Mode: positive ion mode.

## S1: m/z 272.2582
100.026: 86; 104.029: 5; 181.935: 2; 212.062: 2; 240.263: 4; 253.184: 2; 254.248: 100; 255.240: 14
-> Ion formula C16H34NO2+; adduct and structure open. Confidence 0.98. Eluted at 5.5 min.
Annotated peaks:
  254.248 = C16H32NO+ (H2O lost)
Candidates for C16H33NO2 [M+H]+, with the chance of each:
  12% 3-dehydrohexadecasphinganine, CCCCCCCCCCCCCC(=O)C(N)CO
  88% something else

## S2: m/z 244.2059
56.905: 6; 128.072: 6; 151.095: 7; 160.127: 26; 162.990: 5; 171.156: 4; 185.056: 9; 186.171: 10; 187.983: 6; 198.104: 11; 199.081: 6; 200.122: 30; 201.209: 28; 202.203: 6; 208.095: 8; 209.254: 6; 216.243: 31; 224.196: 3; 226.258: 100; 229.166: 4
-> Unassigned. Eluted at 7.6 min.

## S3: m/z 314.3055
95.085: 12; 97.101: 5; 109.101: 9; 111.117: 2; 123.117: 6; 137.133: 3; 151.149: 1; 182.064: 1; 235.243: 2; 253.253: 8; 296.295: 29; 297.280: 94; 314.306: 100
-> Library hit: Heptadecanoyl Ethanolamide; C19H39NO2; [M+H]+; O=C(CCCCCCCCCCCCCCCC)NCCO. In shorthand, NAE 17:0. Chain isomers are possible. Class: Organic nitrogen compounds > Organonitrogen compounds. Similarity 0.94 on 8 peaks. Eluted at 9.8 min.
Annotated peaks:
  95.085 = C7H11+
  97.101 = C7H13+
  109.101 = C8H13+
  111.117 = C8H15+
  123.117 = C9H15+
  253.253 = C17H33O+ (C2H7NO lost)
  296.295 = C19H38NO+ (H2O lost)
  297.280 = C19H37O2+ (NH3 lost)
  314.306 = C19H40NO2+ (precursor)

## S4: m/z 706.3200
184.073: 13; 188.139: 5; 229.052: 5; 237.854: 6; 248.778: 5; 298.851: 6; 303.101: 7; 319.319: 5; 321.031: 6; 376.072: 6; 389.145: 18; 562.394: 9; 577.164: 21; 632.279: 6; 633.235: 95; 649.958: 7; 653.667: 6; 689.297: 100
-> Precursor ion composition C40H46F2NO8+; no structure assigned. Eluted at 10.0 min.
Annotated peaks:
  577.164 = C32H27F2O8+
  633.235 = C36H35F2O8+ (C4H11N lost)
  689.297 = C40H43F2O8+ (NH3 lost)

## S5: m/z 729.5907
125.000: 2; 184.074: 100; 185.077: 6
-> Lipid SM 36:2;O2 (C41H81N2O6P, [M+H]+); chains and positions are not fixed. Confidence 1.00. Eluted at 18.5 min.
Annotated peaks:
  184.074 = C5H15NO4P+

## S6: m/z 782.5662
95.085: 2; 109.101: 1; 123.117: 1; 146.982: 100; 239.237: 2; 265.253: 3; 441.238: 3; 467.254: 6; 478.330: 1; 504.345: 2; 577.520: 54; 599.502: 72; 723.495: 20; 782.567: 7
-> Ion formula C42H82NNaO8P+; adduct and structure open. Likely class: Glycerophospholipids. Confidence 0.97. Eluted at 20.4 min.
Annotated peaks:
  146.982 = C2H5NaO4P+
  467.254 = C23H41NaO6P+
  723.495 = C39H73NaO8P+ (C3H9N lost)
  782.567 = C42H82NNaO8P+ (precursor)

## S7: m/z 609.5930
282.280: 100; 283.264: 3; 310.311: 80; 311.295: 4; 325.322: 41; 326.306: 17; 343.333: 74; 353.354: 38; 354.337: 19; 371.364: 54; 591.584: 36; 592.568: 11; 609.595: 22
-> C38H77N2O3+; most likely C38H76N2O3 as [M+H]+. No structure assigned. Likely class: Fatty Acyls. Confidence 0.99. Eluted at 22.2 min.
Annotated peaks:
  282.280 = C18H36NO+
  310.311 = C20H40NO+
  311.295 = C20H39O2+
  325.322 = C20H41N2O+
  326.306 = C20H40NO2+
  343.333 = C20H43N2O2+
  353.354 = C22H45N2O+
  354.337 = C22H44NO2+
  371.364 = C22H47N2O2+
  591.584 = C38H75N2O2+ (H2O lost)
  592.568 = C38H74NO3+ (NH3 lost)
  609.595 = C38H77N2O3+ (precursor)

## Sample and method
Organism or sample type: Homo sapiens
Instrument: LTQ Velos ETD
Sample metadata: method: LC-MS/MS lipidomics, positive mode; material: cerebrospinal fluid; clinical group: reference population, no known metabolic disease
Data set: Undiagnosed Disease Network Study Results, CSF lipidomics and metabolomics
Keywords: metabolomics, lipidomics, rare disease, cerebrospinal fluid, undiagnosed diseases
